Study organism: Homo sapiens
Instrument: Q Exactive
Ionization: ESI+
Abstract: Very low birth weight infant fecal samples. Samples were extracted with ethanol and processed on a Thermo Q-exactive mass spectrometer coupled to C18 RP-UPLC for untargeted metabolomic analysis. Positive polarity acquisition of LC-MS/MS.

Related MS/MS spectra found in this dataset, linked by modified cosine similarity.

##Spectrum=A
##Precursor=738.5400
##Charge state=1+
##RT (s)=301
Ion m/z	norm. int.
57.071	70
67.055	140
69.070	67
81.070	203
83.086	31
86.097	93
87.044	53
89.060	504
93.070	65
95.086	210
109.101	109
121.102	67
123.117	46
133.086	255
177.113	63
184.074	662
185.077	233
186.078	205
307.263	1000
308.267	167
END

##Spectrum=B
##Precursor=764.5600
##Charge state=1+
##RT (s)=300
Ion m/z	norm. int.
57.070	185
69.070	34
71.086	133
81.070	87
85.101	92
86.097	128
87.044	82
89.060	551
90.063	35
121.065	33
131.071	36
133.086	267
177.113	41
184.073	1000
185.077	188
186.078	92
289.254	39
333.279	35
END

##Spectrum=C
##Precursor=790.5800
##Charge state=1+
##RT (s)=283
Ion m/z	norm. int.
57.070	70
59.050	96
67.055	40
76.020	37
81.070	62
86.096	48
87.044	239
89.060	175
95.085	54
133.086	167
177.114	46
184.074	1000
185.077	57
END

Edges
C = B +C2H2 (26.020)
B = A +C2H2 (26.020)

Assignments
B: [M+H]+ of PC O-36:6, C44H78NO7P (rule-based lipid annotation).
C: ether phosphatidylcholine; PC O-38:7; C46H80NO7P; [M+H]+. Only the total of carbons and double bonds is known.
A: Level 3: PC O-34:5 | C42H76NO7P | [M+H]+.
